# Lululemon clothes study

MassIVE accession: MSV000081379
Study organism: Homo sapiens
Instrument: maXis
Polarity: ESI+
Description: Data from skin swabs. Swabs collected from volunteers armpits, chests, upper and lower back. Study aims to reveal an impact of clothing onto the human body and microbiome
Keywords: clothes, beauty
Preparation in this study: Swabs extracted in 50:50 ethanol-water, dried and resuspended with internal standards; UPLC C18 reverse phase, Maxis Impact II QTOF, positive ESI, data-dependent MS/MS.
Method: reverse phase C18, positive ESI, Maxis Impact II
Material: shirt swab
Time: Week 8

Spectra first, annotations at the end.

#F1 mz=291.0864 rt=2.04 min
DOMINANT (>70%) at m/z 139.040 [C7H7O3+] 291.086 [C15H15O6+ precursor].
MAJOR (30-70%) at m/z 123.045 [C7H7O2+] 165.055 [C9H9O3+].
MINOR (10-30%) at m/z 140.046 147.043 [C9H7O2+] 151.038 [C8H7O3+] 207.066 [C11H11O4+ (loss of C4H4O2)] 263.095 273.075.
TRACE (<10%) at m/z 119.050 [C8H7O+] 124.050 137.039 141.042 143.055 147.007 147.014 148.048 151.077 153.055 161.059 [C10H9O2+] 163.045 164.046 165.096 167.005 167.056 179.068 [C10H11O3+] 181.052 181.082 189.057 [C11H9O3+] 189.076 205.092 258.128 273.043 274.077 275.259.
#F2 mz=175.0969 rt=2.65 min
DOMINANT (>70%) at m/z 175.096 [C8H15O4+ precursor].
MAJOR (30-70%) at m/z 157.085 [C8H13O3+ (loss of H2O)].
MINOR (10-30%) at m/z 83.087 [C6H11+ (loss of C2H4O4)] 111.080 [C7H11O+ (loss of CH2O2 + H2O)] 129.089.
TRACE (<10%) at m/z 82.992 84.090 93.059 95.087 [C7H11+ (loss of CH4O4)] 121.068 129.075 139.074 [C8H11O2+ (loss of 2 H2O)] 142.071 147.102 [C7H15O3+ (loss of CO)] 156.949 157.047 157.114 159.095.
#F3 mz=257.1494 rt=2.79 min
DOMINANT (>70%) at m/z 111.081 [C7H11O+] 129.066 [C5H9N2O2+].
MAJOR (30-70%) at m/z 257.149 [C12H21N2O4+ precursor].
MINOR (10-30%) at m/z 147.077 [C5H11N2O3+].
TRACE (<10%) at m/z 83.061 [C4H7N2+] 93.074 99.050 101.073 [C4H9N2O+] 102.069 109.064 112.084 127.074 128.095 129.087 129.108 130.032 130.051 130.070 130.093 147.051 147.970 158.116 168.075 175.076 185.004 192.073 193.162 221.126 235.040 238.145 239.138 [C12H19N2O3+ (loss of H2O)] 240.122 [C12H18NO4+ (loss of NH3)] 240.150 241.119 [C11H17N2O4+ (loss of CH4)] 243.151 255.063.
#F4 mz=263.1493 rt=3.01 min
DOMINANT (>70%) at m/z 227.129 [C12H19O4+ (loss of 2 H2O)] 245.139 [C12H21O5+ (loss of H2O)].
MAJOR (30-70%) at m/z 189.112 [C9H17O4+ (loss of C3H6O2)].
MINOR (10-30%) at m/z 97.102 [C7H13+] 125.097 [C8H13O+] 246.143.
TRACE (<10%) at m/z 85.068 85.902 98.095 99.042 99.080 101.064 101.104 111.074 150.046 153.025 153.093 153.096 166.090 171.028 171.101 [C9H15O3+ (loss of C3H8O3)] 172.106 173.139 180.046 181.154 190.118 191.155 203.104 205.121 209.153 227.099 227.169 228.131 228.168 229.121 245.088.
#F5 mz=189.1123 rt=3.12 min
DOMINANT (>70%) at m/z 189.113 [C9H17O4+ precursor].
MINOR (10-30%) at m/z 125.095 [C8H13O+ (loss of CH2O2 + H2O)] 171.101 [C9H15O3+ (loss of H2O)].
TRACE (<10%) at m/z 83.086 [C6H11+] 91.056 93.068 97.076 97.102 [C7H13+ (loss of C2H4O4)] 107.086 [C8H11+ (loss of CH6O4)] 108.089 111.078 113.961 124.832 125.001 125.128 126.096 126.155 134.944 135.076 143.106 [C8H15O2+ (loss of CH2O2)] 143.143 149.094 153.089 167.948 170.092 171.130 172.110 173.116 184.185.
#F6 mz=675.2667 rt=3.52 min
DOMINANT (>70%) at m/z 151.040 [C8H7O3+] 313.092 [C14H17O8+].
MINOR (10-30%) at m/z 169.049 [C8H9O4+] 181.049 [C9H9O4+] 314.093 327.160 [C20H23O4+].
TRACE (<10%) at m/z 96.054 97.028 125.061 127.040 [C6H7O3+] 137.058 [C8H9O2+] 138.062 152.041 163.071 164.058 182.052 211.088 219.099 221.111 235.104 247.136 278.074 295.082 [C14H15O7+] 295.136 309.175 315.097 320.117 323.124 343.098 345.163 [C27H21+] 351.183 369.162 470.210 471.201 512.219 530.732.
#F7 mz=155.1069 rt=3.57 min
DOMINANT (>70%) at m/z 155.106 [C9H15O2+ precursor].
MINOR (10-30%) at m/z 95.086 [C7H11+ (loss of C2H4O2)] 109.101 [C8H13+ (loss of CH2O2)] 137.097 [C9H13O+ (loss of H2O)].
TRACE (<10%) at m/z 81.044 85.030 [C4H5O2+ (loss of C5H10)] 91.053 [C7H7+ (loss of C2H8O2)] 93.071 [C7H9+ (loss of C2H6O2)] 95.005 95.046 96.044 96.068 96.093 97.072 99.043 [C5H7O2+ (loss of C4H8)] 99.080 [C6H11O+ (loss of C3H4O)] 101.060 [C5H9O2+ (loss of C4H6)] 101.948 105.036 110.106 111.081 [C7H11O+ (loss of C2H4O)] 111.103 113.059 [C6H9O2+ (loss of C3H6)] 118.893 119.085 [C9H11+ (loss of 2 H2O)] 120.090 125.099 126.962 127.115 131.053 137.055 137.118 137.139 138.100 139.001 153.056.
#F8 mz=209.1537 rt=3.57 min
DOMINANT (>70%) at m/z 133.102 [C10H13+ (loss of C3H8O2)] 137.095 [C9H13O+ (loss of C4H8O)].
MAJOR (30-70%) at m/z 149.132 [C11H17+ (loss of C2H4O2)].
MINOR (10-30%) at m/z 81.073 93.070 [C7H9+] 97.062 99.046 [C5H7O2+] 107.076 109.080 109.100 [C8H13+] 110.098 113.034 115.040 119.084 [C9H11+ (loss of C4H10O2)] 121.105 122.071 124.077 127.079 129.053 131.088 134.100 134.124 135.081 [C9H11O+ (loss of C4H10O)] 135.117 [C10H15+ (loss of C3H6O2)] 137.062 149.057 152.119 164.114 173.131 [C13H17+ (loss of 2 H2O)] 175.130 175.149 191.145 [C13H19O+ (loss of H2O)] 192.145 192.175 193.154 209.156 [C13H21O2+ precursor].
#F9 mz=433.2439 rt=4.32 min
DOMINANT (>70%) at m/z 227.129 [C12H19O4+] 415.232 [C21H35O8+ (loss of H2O)].
MAJOR (30-70%) at m/z 245.139 [C12H21O5+] 416.237.
MINOR (10-30%) at m/z 97.102 [C7H13+] 107.084 [C8H11+] 109.099 125.096 [C8H13O+] 189.113 [C9H17O4+] 228.132 246.139 255.209 [C19H27+] 397.220 [C21H33O7+ (loss of 2 H2O)] 431.241.
TRACE (<10%) at m/z 111.116 [C8H15+] 119.084 [C9H11+] 125.075 146.103 149.057 161.131 [C12H17+] 169.928 171.100 [C9H15O3+] 182.117 189.092 [C12H13O2+] 210.092 231.118 [C18H15+] 235.089 251.172 295.163 315.107 398.227 406.668 413.180 415.355 417.239 431.209.
#F10 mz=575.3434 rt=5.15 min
DOMINANT (>70%) at m/z 387.238 [C20H35O7+].
MAJOR (30-70%) at m/z 189.112 [C9H17O4+] 227.126 [C12H19O4+] 369.224 [C20H33O6+] 388.240 415.235 [C21H35O8+] 539.322 [C29H47O9+ (loss of 2 H2O)] 557.330 [C29H49O10+ (loss of H2O)].
MINOR (10-30%) at m/z 153.091 [C9H13O2+] 171.102 [C9H15O3+] 245.139 [C12H21O5+] 267.157 [C15H23O4+] 370.231 397.218 [C21H33O7+] 416.239 540.326 558.339 559.339.
TRACE (<10%) at m/z 91.056 [C7H7+] 97.100 [C7H13+] 133.102 [C10H13+] 139.114 155.105 [C9H15O2+] 180.104 217.135 228.129 259.149 [C20H19+] 295.188 [C17H27O4+] 321.140 401.195 431.187 [C20H31O10+] 451.345 [C27H47O5+] 455.260 [C24H39O8+] 488.692 540.266 573.309.
#F11 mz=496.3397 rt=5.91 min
DOMINANT (>70%) at m/z 496.340 [C24H51NO7P+ precursor].
MAJOR (30-70%) at m/z 104.107 [C5H14NO+] 107.089.
MINOR (10-30%) at m/z 92.999 97.054 104.089 123.028 151.111 [C10H15O+] 169.122 [C10H17O2+] 184.075 188.113 194.084 225.153 235.199 241.106 275.189 277.039 293.212 294.175 305.259 313.275 [C19H37O3+] 319.221 348.153 356.256 [C16H39NO5P+] 365.148 375.186 419.270 463.274 471.281 476.303 478.323 487.074 490.292 494.282 494.297 494.411.
#F12 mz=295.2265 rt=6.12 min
DOMINANT (>70%) at m/z 277.216 [C18H29O2+ (loss of H2O)].
MINOR (10-30%) at m/z 93.068 [C7H9+] 107.082 179.141 185.135 249.224 [C17H29O+ (loss of CH2O2)] 278.220 295.224 [C18H31O3+ precursor].
TRACE (<10%) at m/z 95.050 [C6H7O+] 95.092 97.066 [C6H9O+] 98.986 99.093 125.090 133.099 135.120 137.092 147.117 [C11H15+] 149.819 151.113 [C10H15O+] 152.146 153.049 153.091 [C9H13O2+] 161.131 [C12H17+] 163.078 165.128 [C11H17O+] 171.109 189.113 189.166 197.095 215.026 217.196 [C16H25+ (loss of C2H6O3)] 231.209 [C17H27+ (loss of CH2O2 + H2O)] 241.191 242.242 250.226.

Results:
F1 (291.0864): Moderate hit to epicatechin, Oc1cc(O)c2c(c1)OC(c1ccc(O)c(O)c1)C(O)C2; C15H14O6 as [M+H]+. The formula is firmer than the structure. Ambiguous: 3`,4,4`,5,7-Pentahydroxyflavan (Oc1cc(O)c2c(c1)OC(c1ccc(O)c(O)c1)CC2O) fits too.
F2 (175.0969): Ion C8H15O4+, likely [M+H]+ of C8H14O4; structure open.
Chance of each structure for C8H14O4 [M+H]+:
  0.09 Suberic acid, O=C(O)CCCCCCC(=O)O
  0.05 5-(hydroxymethyl)-2,4-dimethyloxolane-2-carboxylic acid, CC1CC(C)(C(=O)O)OC1CO
  0.86 not listed
F3 (257.1494): Ion C12H21N2O4+, likely [M+H]+ of C12H20N2O4; structure open. Class: Carboxylic acids and derivatives.
Chance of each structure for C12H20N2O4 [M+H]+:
  0.30 N(2)-[(2E)-3-methylhex-2-enoyl]-glutamine, CCCC(C)=CC(=O)NC(CCC(N)=O)C(=O)O
  0.70 not listed
F4 (263.1493): Ion C12H23O6+, likely [M+H]+ of C12H22O6; structure open. Class: Hydroxy acids and derivatives.
F5 (189.1123): C9H16O4, [M+H]+: Azelaic acid or an isomer (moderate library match). O=C(O)CCCCCCCC(=O)O
F6 (675.2667): Ion C34H43O14+, likely [M+H]+ of C34H42O14; structure open.
Chance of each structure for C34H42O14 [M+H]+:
  0.44 COc1cc(CC(CO)C(CO)Cc2ccc(OC3OC(COC(=O)c4ccc(O)c(OC)c4)C(O)C(O)C3O)c(OC)c2)ccc1O
  0.56 not listed
F7 (155.1069): Ion formula C9H15O2+; adduct and structure open.
F8 (209.1537): Ion formula C13H21O2+; adduct and structure open.
Chance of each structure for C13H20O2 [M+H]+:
  0.24 CC(=O)C=CC12OC1(C)CCCC2(C)C
  0.05 CC1=CC(=O)CC(C)(C)C1C=CC(C)O
  0.71 not listed
F9 (433.2439): Ion formula probably C21H37O9+.
F10 (575.3434): Ion C29H51O11+, likely [M+H]+ of C29H50O11; structure open. Class: Glycerolipids.
F11 (496.3397): [M+H]+ of LPC 16:0, C24H50NO7P (rule-based lipid annotation).
F12 (295.2265): Ion formula C18H31O3+; adduct and structure open.
